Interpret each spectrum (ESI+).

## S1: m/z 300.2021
89.060/999 (C4H9O2+ (piece *CCOCCO)),133.086/475 (C6H13O3+ (piece *CCOCCOCCO)),177.113/185,283.175/521 (C12H27O7+)
Assignment: C12H26O7, seen as [M+NH4]+; assigned to Hexaethylene glycol, OCCOCCOCCOCCOCCOCCO. Likely class: Organooxygen compounds. RT 2.4 min.
Structure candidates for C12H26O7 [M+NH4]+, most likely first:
0.94 Hexaethylene glycol, OCCOCCOCCOCCOCCOCCO
0.06 not listed

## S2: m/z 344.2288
89.060/999 (C4H9O2+ (piece *CCOCCO)),133.086/650 (C6H13O3+ (piece *CCOCCOCCO)),177.113/161 (C8H17O4+ (piece *CCOCCOCCOCCO)),327.202/481 (C14H31O8+)
Assignment: C14H30O8, seen as [M+NH4]+; assigned to heptaethylene glycol, OCCOCCOCCOCCOCCOCCOCCO. Likely class: Organooxygen compounds. RT 2.6 min.
Structure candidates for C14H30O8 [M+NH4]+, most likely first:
0.95 heptaethylene glycol, OCCOCCOCCOCCOCCOCCOCCO
0.05 not listed

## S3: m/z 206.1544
119.086/226 (C9H11+),141.978/63,147.081/999 (C10H11O+),206.154/896 (C13H20NO+ precursor)
Assignment: Composition C13H20NO+; not identified further. RT 2.7 min.
Structure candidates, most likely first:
0.13 CC(=O)c1ccc(CC[N+](C)(C)C)cc1 as [M]+ (in silico)
0.13 CCCNC1CCc2c(O)cccc2C1 as [M+H]+
0.74 not listed

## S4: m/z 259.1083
182.084/59,183.092/64 (C12H11N2+),195.092/280 (C13H11N2+),211.087/529 (C13H11N2O+),223.087/170 (C14H11N2O+),241.098/772 (C14H13N2O2+),259.108/999 (C14H15N2O3+ precursor)
Assignment: Ion C14H15N2O3+, likely [M+H]+ of C14H14N2O3; structure open. Likely class: Harmala alkaloids. RT 2.7 min.
Structure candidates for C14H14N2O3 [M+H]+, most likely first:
0.30 Pyridindolol, OCc1cc2c([nH]c3ccccc32)c(C(O)CO)n1
0.08 OCC(O)C(O)c1nccc2c1[nH]c1ccccc12 (in silico)
0.62 not listed

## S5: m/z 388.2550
89.060/999 (C4H9O2+ (piece *CCOCCO)),133.086/694 (C6H13O3+ (piece *CCOCCOCCO)),177.112/224 (C8H17O4+ (piece *CCOCCOCCOCCO)),371.227/485 (C16H35O9+)
Assignment: C16H34O9, seen as [M+NH4]+; assigned to Octaethylene glycol, OCCOCCOCCOCCOCCOCCOCCOCCO. Likely class: Organooxygen compounds. RT 2.8 min.
Structure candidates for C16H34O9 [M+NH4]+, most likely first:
0.92 Octaethylene glycol, OCCOCCOCCOCCOCCOCCOCCOCCO
0.08 not listed

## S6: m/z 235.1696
95.085/34 (C7H11+),101.060/30 (C5H9O2+),119.923/24,139.854/26,170.957/40,179.106/228 (C11H15O2+),211.929/28,217.196/30,235.170/999 (C15H23O2+ precursor)
Assignment: Composition C15H23O2+; not identified further. RT 3.0 min.
Structure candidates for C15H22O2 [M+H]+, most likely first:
0.13 2,2,4,4,5,7-hexamethyl-3H-chromen-6-ol, Cc1cc2c(c(C)c1O)C(C)(C)CC(C)(C)O2
0.87 not listed

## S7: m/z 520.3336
87.044/46 (C4H7O2+),89.060/999 (C4H9O2+ (piece *CCOCCO)),133.086/858 (C6H13O3+ (piece *CCOCCOCCO)),175.097/52 (C8H15O4+),177.112/302 (C8H17O4+ (piece *CCOCCOCCOCCO)),200.139/43,264.739/41,306.056/51,503.305/200 (C22H47O12+)
Assignment: C22H46O12, seen as [M+NH4]+. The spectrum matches undecaethylene glycol, O(CCOCCOCCO)CCOCCOCCOCCOCCOCCOCCOCCO (MSI level 2). Class: Organic oxygen compounds > Organooxygen compounds. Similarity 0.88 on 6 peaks. RT 3.1 min.

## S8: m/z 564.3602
87.044/81 (C4H7O2+),89.060/999 (C4H9O2+ (piece *CCOCCO)),133.086/721 (C6H13O3+ (piece *CCOCCOCCO)),140.070/56,177.112/209 (C8H17O4+ (piece *CCOCCOCCOCCO)),441.917/62
Assignment: C24H50O13, seen as [M+NH4]+; assigned to dodecaethylene glycol, OCCOCCOCCOCCOCCOCCOCCOCCOCCOCCOCCOCCO. Likely class: Organooxygen compounds. RT 3.2 min.
Structure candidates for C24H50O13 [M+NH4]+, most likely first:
0.96 dodecaethylene glycol, OCCOCCOCCOCCOCCOCCOCCOCCOCCOCCOCCOCCO
0.04 not listed

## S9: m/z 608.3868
81.961/52,87.044/98 (C4H7O2+),89.060/999 (C4H9O2+ (piece *CCOCCO)),133.087/582 (C6H13O3+ (piece *CCOCCOCCO)),177.113/126 (C8H17O4+ (piece *CCOCCOCCOCCO))
Assignment: C26H54O14, seen as [M+NH4]+; assigned to HO-PEG13-OH, OCCOCCOCCOCCOCCOCCOCCOCCOCCOCCOCCOCCOCCO. Likely class: Organooxygen compounds. RT 3.3 min.
Structure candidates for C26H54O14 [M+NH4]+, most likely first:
0.97 HO-PEG13-OH, OCCOCCOCCOCCOCCOCCOCCOCCOCCOCCOCCOCCOCCO
0.03 not listed

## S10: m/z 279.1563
80.948/115,149.024/999 (C8H5O3+),279.157/125 (C16H23O4+ precursor)
Assignment: Ion C16H23O4+, likely [M+H]+ of C16H22O4; structure open. Likely class: Benzene and substituted derivatives. RT 3.8 min.
Structure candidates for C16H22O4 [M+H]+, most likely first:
0.30 Dibutyl phthalate, CCCCOC(=O)c1ccccc1C(=O)OCCCC
0.05 Octyl hydrogen phthalate, CCCCCCCCOC(=O)c1ccccc1C(=O)O
0.05 Diisobutyl phthalate, CC(C)COC(=O)c1ccccc1C(=O)OCC(C)C
0.04 MEHP, CCCCC(CC)COC(=O)c1ccccc1C(=O)O
0.56 not listed

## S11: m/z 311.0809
92.050/104 (C6H6N+),108.044/277 (C6H6NO+),156.012/507 (C6H6NO2S+),156.077/522 (C6H10N3O2+),218.023/143 (C6H8N3O4S+),245.103/168 (C12H13N4O2+),311.081/999 (C12H15N4O4S+ precursor)
Assignment: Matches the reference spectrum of Sulfadimethoxine. Formula C12H14N4O4S, ion [M+H]+, structure COc1cc(NS(=O)(=O)c2ccc(N)cc2)nc(OC)n1. The isomer Sulfadoxine (COc1ncnc(NS(=O)(=O)c2ccc(N)cc2)c1OC) fits about as well. Compound class: Benzenoids / Benzene and substituted derivatives. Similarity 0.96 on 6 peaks. RT 4.3 min.

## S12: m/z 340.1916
91.003/20,103.054/107 (C8H7+),107.049/81 (C7H7O+),110.028/20,131.049/50 (C9H7O+),183.955/23,192.138/194 (C12H18NO+),232.079/21,340.191/999 (C21H26NO3+ precursor)
Assignment: Composition C21H26NO3+; not identified further. RT 4.4 min.

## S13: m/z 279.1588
80.948/178,149.024/999 (C8H5O3+),279.157/81 (C16H23O4+ precursor)
Assignment: Ion C16H23O4+, likely [M+H]+ of C16H22O4; structure open. Likely class: Benzene and substituted derivatives. RT 4.4 min.
Structure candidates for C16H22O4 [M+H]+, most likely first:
0.19 Diisobutyl phthalate, CC(C)COC(=O)c1ccccc1C(=O)OCC(C)C
0.81 not listed

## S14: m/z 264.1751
91.054/502 (C7H7+ benzyl/tropylium),105.070/352 (C8H9+),117.070/366 (C9H9+),129.070/45,155.086/154 (C12H11+),191.086/226 (C15H11+),205.102/102 (C16H13+ (piece *C=C1c2ccccc2CCc2ccccc21)),218.110/178,219.174/190,225.044/49,233.133/794 (C18H17+),264.176/999 (C19H22N+ precursor)
Assignment: Neutral formula C19H21N ([M+H]+); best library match Nortriptyline, SMILES CNCCC=C1c2ccccc2CCc2ccccc21. Compound class: Benzenoids > Dibenzocycloheptenes. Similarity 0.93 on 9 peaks. RT 4.7 min.

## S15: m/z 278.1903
84.081/42 (C5H10N+),91.054/172 (C7H7+),105.070/188 (C8H9+),105.985/16,117.070/178 (C9H9+),142.147/20,155.086/45 (C12H11+),191.086/129 (C15H11+),191.991/21,194.968/18,205.101/30 (C16H13+),213.923/157,218.109/41,231.934/44,233.133/361 (C18H17+),236.938/22,278.190/999 (C20H24N+ precursor)
Assignment: Composition C20H24N+; not identified further. Likely class: Dibenzocycloheptenes. RT 4.7 min.

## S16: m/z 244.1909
81.070/77 (C6H9+),83.086/60 (C6H11+),95.086/65 (C7H11+),107.086/50 (C8H11+),121.101/49 (C9H13+),163.148/165 (C12H19+),180.175/269 (C12H22N+),181.159/53 (C12H21O+),198.185/41 (C12H24NO+),208.170/66 (C13H22NO+),226.181/999 (C13H24NO2+),226.217/61
Assignment: Ion C13H26NO3+, likely [M+H]+ of C13H25NO3; structure open. Likely class: Fatty Acyls. RT 4.8 min.
Structure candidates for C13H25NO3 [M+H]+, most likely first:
0.21 13-amino-13-oxotridecanoic acid, NC(=O)CCCCCCCCCCCC(=O)O (in silico)
0.79 not listed

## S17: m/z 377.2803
234.185/516 (C15H24NO+),246.185/999 (C16H24NO+),377.281/738 (C22H37N2O3+ precursor)
Assignment: Ion C22H37N2O3+, likely [M+H]+ of C22H36N2O3; structure open. Likely class: Carboxylic acids and derivatives. RT 4.8 min.

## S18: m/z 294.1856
91.054/470 (C7H7+),105.070/282 (C8H9+),117.070/425 (C9H9+),121.101/44 (C9H13+),155.086/87 (C12H11+),163.148/166 (C12H19+),191.086/195 (C15H11+),205.102/43 (C16H13+),218.108/43,233.133/999 (C18H17+),294.184/463 (C20H24NO+ precursor)
Assignment: Composition C20H24NO+; not identified further. Likely class: Dibenzocycloheptenes. RT 4.8 min.

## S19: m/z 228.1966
81.070/368 (C6H9+),83.086/397 (C6H11+),93.070/103 (C7H9+),95.086/999 (C7H11+),97.065/92 (C6H9O+),97.101/210 (C7H13+),109.101/621 (C8H13+),111.081/112 (C7H11O+),119.086/184 (C9H11+),123.117/105 (C9H15+),133.102/230 (C10H13+),137.096/86,147.117/143 (C11H15+),149.133/72 (C11H17+),151.148/114 (C11H19+),163.941/162,163.966/42,175.148/751 (C13H19+),186.957/43,193.159/305 (C13H21O+),211.170/161 (C13H23O2+),228.197/152 (C13H26NO2+ precursor)
Assignment: Composition C13H26NO2+; not identified further. RT 5.2 min.

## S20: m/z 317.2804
88.040/113 (C3H6NO2+),88.076/64 (C4H10NO+),102.091/85 (C5H12NO+),230.248/175 (C14H32NO+),256.264/999 (C16H34NO+),317.280/886 (C17H37N2O3+ precursor)
Assignment: Composition C17H37N2O3+; not identified further. RT 5.2 min.
Structure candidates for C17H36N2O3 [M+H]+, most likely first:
0.11 CCCCCCCCCCCCN(CCO)CCOC(N)=O (in silico)
0.89 not listed

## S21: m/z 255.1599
95.086/48 (C7H11+),109.101/146 (C8H13+),125.096/42 (C8H13O+),137.096/82 (C9H13O+),139.075/117 (C8H11O2+),149.133/116 (C11H17+),151.148/101 (C11H19+),167.143/72 (C11H19O+),195.138/999 (C12H19O2+),255.160/98 (C14H23O4+ precursor)
Assignment: Ion C14H23O4+, likely [M+H]+ of C14H22O4; structure open. RT 5.3 min.

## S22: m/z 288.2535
83.086/477 (C6H11+),88.076/40 (C4H10NO+),100.112/236 (C6H14N+),106.086/44 (C4H12NO2+),118.123/999 (C6H16NO+),144.102/127 (C7H14NO2+),165.114/85,270.243/546 (C16H32NO2+),270.275/47,288.254/467 (C16H34NO3+ precursor)
Assignment: Ion C16H34NO3+, likely [M+H]+ of C16H33NO3; structure open. Likely class: Fatty Acyls. RT 5.4 min.

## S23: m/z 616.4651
101.096/43 (C6H13O+),115.076/66 (C6H11O2+),117.091/999 (C6H13O2+),175.133/397 (C9H19O3+),233.175/148 (C12H25O4+)
Assignment: [M+NH4]+ of C30H62O11: PPG (10), CC(O)COC(C)COC(C)COC(C)COC(C)COC(C)COC(C)COC(C)COC(C)COC(C)CO, or an isomer much like it. Likely class: Organooxygen compounds. RT 5.4 min.
Structure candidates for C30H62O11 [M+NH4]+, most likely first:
0.47 PPG (10), CC(O)COC(C)COC(C)COC(C)COC(C)COC(C)COC(C)COC(C)COC(C)COC(C)CO
0.10 CC(O)COC(C)COC(C)COC(C)COC(C)COCC(C)OCC(C)OCC(C)OCC(C)OCC(C)O
0.43 not listed

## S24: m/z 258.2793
83.086/238 (C6H11+),92.967/55,97.101/301 (C7H13+),111.117/88 (C8H15+),121.102/59,226.180/92,236.164/56,240.270/999 (C16H34N+),244.953/69,254.977/67,258.279/938 (C16H36NO+ precursor)
Assignment: Composition C16H36NO+; not identified further. RT 5.5 min.

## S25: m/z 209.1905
83.086/167 (C6H11+),85.101/107 (C6H13+),95.086/358 (C7H11+),97.065/33 (C6H9O+),97.101/38 (C7H13+),107.086/171 (C8H11+),109.101/186 (C8H13+),111.080/74 (C7H11O+),117.960/65,121.102/127 (C9H13+),125.096/353 (C8H13O+),135.117/352 (C10H15+),139.112/34 (C9H15O+),149.133/39 (C11H17+),150.066/71,151.149/34 (C11H19+),153.128/780 (C10H17O+),167.143/116 (C11H19O+),191.180/124 (C14H23+),209.190/999 (C14H25O+ precursor)
Assignment: Composition C14H25O+; not identified further. RT 5.5 min.
Structure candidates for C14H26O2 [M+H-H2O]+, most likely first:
0.30 2,4,7,9-Tetramethyl-5-decyne-4,7-diol, CC(C)CC(C)(O)C#CC(C)(O)CC(C)C
0.70 not listed

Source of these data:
Mass spectrometer: Q-Exactive
Method: Q-Exactive LC-MS/MS
Run type: blank
Title: DOM Scripps Pier - 02162016
